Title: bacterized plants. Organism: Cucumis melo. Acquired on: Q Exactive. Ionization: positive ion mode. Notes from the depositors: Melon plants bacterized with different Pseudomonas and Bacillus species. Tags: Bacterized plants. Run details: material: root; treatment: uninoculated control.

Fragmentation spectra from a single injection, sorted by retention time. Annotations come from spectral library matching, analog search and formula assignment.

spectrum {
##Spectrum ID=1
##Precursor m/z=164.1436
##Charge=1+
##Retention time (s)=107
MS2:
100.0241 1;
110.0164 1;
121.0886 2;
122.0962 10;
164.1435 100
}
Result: C11H18N+; most likely C11H17N as [M+H]+. No structure assigned. Confidence 0.92.
Chance of each structure for C11H17N [M+H]+: 24% 2,3-dimethyl-N-propan-2-ylaniline, Cc1cccc(NC(C)C)c1C | 3% N-ethyl-N-propan-2-ylaniline, CCN(c1ccccc1)C(C)C | 73% none of these

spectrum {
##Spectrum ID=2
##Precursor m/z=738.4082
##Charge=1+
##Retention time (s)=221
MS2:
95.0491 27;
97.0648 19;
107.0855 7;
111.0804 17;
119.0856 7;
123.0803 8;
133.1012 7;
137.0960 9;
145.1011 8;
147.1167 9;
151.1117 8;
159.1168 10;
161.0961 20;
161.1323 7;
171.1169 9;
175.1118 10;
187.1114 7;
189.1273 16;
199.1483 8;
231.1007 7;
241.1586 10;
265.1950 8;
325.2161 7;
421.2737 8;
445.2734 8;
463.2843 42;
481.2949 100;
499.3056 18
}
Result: Peaks explained: 481.2949 C30H41O5+, 161.0961 C11H13O+, 97.0648 C6H9O+, 95.0491 C6H7O+. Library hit: Cucurbitacin B 2-O-beta-D-glucoside; C38H56O13; [M+NH4]+; CC(=O)OC(C)(C)C=CC(=O)C(C)(O)C1C(O)CC2(C)C3CC=C4C(CC(OC5OC(CO)C(O)C(O)C5O)C(=O)C4(C)C)C3(C)C(=O)CC12C. Regioisomers cannot be ruled out by MS2.

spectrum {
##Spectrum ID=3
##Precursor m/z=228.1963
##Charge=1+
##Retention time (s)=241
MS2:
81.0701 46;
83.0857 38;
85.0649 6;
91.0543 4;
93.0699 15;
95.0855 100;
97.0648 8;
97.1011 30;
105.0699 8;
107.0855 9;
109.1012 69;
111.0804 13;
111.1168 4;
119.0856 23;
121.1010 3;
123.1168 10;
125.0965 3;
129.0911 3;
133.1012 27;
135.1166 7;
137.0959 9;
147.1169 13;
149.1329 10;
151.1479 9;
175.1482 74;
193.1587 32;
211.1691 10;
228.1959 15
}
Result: The ion is C13H26NO2+. Likely class: Fatty Acyls. Confidence 1.00.

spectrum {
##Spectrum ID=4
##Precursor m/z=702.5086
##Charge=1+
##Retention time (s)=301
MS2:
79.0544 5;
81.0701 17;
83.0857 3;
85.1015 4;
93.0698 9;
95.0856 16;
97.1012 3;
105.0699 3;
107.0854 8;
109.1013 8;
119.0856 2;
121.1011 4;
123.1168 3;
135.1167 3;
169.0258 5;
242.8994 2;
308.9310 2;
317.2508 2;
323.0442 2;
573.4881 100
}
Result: Fragments: 573.4881 C37H65O4+, 81.0701 C6H9+. The ion is C38H73NO8P+. Confidence 0.99.

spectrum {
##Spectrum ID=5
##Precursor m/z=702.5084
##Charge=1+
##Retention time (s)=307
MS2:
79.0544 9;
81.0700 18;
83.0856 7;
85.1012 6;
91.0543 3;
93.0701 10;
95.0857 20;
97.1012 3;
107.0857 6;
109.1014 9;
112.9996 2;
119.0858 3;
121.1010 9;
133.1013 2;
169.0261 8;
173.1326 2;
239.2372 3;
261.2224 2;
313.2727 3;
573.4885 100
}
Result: The ion is C38H73NO8P+. Confidence 0.99.

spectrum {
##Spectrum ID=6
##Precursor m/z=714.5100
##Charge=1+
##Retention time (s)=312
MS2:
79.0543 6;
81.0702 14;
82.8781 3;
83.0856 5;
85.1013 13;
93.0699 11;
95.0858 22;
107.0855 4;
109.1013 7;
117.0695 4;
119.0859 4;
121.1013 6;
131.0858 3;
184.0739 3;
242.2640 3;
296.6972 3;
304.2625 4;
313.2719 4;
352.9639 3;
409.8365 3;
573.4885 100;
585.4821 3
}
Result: Level 3: PE 34:3 | C39H72NO8P | [M+H]+. Only the total of carbons and double bonds is known.

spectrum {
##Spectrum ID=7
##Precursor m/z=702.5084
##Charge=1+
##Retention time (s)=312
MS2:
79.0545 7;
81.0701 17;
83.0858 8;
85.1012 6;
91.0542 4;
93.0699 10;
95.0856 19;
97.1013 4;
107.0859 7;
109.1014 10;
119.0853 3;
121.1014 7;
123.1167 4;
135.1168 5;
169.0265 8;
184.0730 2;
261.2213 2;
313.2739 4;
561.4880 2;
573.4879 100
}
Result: Assigned ions: 573.4879 C37H65O4+, 95.0856 C7H11+, 93.0699 C7H9+, 81.0701 C6H9+. The ion is C38H73NO8P+. Confidence 0.99.

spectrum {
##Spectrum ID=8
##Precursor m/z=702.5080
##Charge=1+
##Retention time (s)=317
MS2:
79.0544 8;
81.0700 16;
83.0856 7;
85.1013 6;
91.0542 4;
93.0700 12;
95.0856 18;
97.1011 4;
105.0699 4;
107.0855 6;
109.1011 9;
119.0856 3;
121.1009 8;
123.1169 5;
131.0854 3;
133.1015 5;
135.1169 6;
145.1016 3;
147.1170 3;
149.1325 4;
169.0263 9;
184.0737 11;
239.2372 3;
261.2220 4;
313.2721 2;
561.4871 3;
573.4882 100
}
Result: The ion is C38H73NO8P+. Confidence 0.99.

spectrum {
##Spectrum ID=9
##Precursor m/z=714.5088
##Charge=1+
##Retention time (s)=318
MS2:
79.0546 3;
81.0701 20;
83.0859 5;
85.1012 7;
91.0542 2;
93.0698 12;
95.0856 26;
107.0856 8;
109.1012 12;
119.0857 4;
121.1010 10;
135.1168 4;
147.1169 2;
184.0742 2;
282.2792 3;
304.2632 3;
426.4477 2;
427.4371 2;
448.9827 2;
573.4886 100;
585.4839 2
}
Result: phosphatidylethanolamine; PE 34:3; C39H72NO8P; [M+H]+.

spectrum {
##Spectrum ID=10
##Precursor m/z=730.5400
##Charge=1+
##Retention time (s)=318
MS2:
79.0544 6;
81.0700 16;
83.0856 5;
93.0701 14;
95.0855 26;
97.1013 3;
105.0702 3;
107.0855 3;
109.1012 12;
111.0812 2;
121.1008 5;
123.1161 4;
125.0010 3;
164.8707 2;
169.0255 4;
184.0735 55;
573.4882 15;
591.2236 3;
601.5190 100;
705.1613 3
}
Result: Peaks explained: 601.5190 C39H69O4+, 184.0735 C5H15NO4P+, 95.0855 C7H11+. The ion is C40H77NO8P+. Confidence 0.95.

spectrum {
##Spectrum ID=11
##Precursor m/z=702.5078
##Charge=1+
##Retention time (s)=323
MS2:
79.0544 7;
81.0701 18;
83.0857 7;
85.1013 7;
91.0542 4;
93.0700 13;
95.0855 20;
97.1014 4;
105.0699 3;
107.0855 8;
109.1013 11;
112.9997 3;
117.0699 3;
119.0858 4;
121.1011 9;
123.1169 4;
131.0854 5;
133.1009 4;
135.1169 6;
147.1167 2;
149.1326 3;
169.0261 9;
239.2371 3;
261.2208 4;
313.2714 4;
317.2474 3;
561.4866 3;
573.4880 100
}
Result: The ion is C38H73NO8P+. Confidence 0.99.

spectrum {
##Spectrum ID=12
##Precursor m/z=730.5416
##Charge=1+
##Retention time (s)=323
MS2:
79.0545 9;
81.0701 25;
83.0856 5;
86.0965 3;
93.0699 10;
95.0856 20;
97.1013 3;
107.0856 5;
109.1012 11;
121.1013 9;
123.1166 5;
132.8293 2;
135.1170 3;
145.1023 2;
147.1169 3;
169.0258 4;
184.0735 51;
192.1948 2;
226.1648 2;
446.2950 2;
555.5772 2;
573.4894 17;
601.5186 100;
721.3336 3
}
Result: PC 32:2, C40H76NO8P, [M+H]+; phosphatidylcholine by its class-specific fragments. Sum composition; the individual chains are not resolved.

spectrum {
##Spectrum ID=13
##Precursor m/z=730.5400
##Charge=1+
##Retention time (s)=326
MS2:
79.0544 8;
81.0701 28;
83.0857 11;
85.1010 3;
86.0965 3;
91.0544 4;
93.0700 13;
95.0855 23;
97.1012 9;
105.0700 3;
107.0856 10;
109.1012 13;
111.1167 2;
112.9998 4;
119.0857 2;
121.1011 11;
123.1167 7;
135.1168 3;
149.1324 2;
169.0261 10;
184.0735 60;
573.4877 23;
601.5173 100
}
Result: Peaks explained: 601.5173 C39H69O4+, 184.0735 C5H15NO4P+, 95.0855 C7H11+, 81.0701 C6H9+. PC 32:2, C40H76NO8P, [M+H]+; phosphatidylcholine by its class-specific fragments. Only the total of carbons and double bonds is known.

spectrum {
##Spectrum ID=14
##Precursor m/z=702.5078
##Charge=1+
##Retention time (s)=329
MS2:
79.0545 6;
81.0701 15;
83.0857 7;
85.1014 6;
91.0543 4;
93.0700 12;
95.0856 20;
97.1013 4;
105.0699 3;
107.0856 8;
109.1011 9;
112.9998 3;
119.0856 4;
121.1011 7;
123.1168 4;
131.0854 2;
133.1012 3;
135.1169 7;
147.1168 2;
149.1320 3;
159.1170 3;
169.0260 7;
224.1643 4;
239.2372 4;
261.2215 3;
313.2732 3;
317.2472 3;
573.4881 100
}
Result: Fragment formulas: 573.4881 C37H65O4+, 109.1011 C8H13+, 107.0856 C8H11+, 95.0856 C7H11+, 93.0700 C7H9+, 81.0701 C6H9+. The ion is C38H73NO8P+. Confidence 0.99.

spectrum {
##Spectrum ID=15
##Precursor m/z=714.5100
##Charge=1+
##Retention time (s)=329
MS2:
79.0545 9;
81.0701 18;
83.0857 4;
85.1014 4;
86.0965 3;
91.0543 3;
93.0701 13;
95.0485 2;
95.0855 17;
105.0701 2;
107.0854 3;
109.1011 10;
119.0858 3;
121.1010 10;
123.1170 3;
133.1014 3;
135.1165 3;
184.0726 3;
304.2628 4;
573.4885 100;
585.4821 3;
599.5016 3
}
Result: PE 34:3, C39H72NO8P, [M+H]+; phosphatidylethanolamine by its class-specific fragments. Sum composition; the individual chains are not resolved.

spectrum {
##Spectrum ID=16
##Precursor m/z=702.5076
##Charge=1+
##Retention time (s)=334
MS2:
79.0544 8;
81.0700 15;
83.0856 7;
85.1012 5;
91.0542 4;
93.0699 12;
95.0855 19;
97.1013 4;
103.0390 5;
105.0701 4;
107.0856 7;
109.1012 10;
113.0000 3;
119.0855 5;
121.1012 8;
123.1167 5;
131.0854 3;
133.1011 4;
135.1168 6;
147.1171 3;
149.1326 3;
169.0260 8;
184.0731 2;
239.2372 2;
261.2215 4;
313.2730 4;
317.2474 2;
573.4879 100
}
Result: Fragments: 573.4879 C37H65O4+, 95.0855 C7H11+, 93.0699 C7H9+, 81.0700 C6H9+. The ion is C38H73NO8P+. Confidence 0.99.

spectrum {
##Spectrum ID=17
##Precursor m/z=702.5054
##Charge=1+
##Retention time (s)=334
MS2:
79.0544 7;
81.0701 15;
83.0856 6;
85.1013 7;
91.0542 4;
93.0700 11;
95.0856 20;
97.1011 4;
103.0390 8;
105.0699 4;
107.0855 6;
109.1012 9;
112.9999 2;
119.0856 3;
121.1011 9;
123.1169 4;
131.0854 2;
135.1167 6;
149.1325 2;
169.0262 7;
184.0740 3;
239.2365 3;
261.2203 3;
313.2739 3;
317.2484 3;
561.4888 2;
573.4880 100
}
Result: Fragment formulas: 573.4880 C37H65O4+, 95.0856 C7H11+, 81.0701 C6H9+. The ion is C38H73NO8P+. Confidence 0.99.

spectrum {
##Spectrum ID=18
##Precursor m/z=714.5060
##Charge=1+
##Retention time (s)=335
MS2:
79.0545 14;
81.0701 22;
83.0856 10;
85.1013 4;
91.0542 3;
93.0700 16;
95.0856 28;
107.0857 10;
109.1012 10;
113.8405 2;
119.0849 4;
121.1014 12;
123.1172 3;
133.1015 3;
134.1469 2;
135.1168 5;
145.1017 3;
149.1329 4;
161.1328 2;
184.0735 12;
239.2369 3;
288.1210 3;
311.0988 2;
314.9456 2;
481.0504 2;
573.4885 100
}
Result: Peaks explained: 573.4885 C37H65O4+, 95.0856 C7H11+, 81.0701 C6H9+. The ion is C39H73NO8P+. Confidence 1.00.

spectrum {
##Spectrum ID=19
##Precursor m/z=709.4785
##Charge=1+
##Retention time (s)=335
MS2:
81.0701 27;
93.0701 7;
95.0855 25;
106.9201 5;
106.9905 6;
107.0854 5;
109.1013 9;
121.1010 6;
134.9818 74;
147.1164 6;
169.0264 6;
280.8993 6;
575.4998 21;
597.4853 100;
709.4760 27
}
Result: Fragments: 134.9818 CH5NaO4P+, 81.0701 C6H9+. C38H71NaO8P+; most likely C38H71O8P as [M+Na]+. No structure assigned. Confidence 0.97.
Chance of each structure for C38H71O8P [M+Na]+: 30% CCCCCC=CCC=CCCCCCCCC(=O)OC(COC(=O)CCCCCCCCCCCCCCC)COP(=O)(O)OC | 5% CCCCCC=CCC=CCCCCCCCC(=O)OCC(COP(=O)(O)OC)OC(=O)CCCCCCCCCCCCCCC (in silico) | 4% CCCCCCC=CCC=CCCCCCCCC(=O)OC(COC(=O)CCCCCCCCCCCCCC)COP(=O)(O)OC | 3% CCCCCC=CCC=CCCCCCCCCCC(=O)OC(COC(=O)CCCCCCCCCCCCC)COP(=O)(O)OC | 58% none of these

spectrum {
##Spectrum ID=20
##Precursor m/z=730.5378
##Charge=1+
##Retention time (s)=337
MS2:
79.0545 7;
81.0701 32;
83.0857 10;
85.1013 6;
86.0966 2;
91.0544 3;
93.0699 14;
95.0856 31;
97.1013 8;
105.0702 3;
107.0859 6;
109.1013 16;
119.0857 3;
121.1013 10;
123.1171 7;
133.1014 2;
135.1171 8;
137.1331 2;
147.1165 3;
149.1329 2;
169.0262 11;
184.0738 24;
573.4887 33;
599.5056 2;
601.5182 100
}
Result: Tentative composition C40H77NO8P+. Confidence 0.55.

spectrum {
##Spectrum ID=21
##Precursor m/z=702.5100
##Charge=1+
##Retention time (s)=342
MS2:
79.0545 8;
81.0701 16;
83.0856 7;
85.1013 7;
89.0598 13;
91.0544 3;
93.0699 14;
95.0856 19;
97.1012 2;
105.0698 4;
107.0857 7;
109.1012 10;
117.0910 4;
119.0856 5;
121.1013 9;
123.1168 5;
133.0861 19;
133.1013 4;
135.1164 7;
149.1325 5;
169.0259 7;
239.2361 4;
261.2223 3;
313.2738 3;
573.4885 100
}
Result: Main product ions: 573.4885 C37H65O4+, 95.0856 C7H11+. The ion is C38H73NO8P+. Confidence 0.99.

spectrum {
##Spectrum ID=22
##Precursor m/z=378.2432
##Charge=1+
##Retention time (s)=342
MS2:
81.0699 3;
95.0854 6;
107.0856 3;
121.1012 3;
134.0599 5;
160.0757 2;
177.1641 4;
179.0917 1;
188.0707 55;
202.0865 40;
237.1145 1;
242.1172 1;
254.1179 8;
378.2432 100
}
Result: The ion is C25H32NO2+. Confidence 0.99.
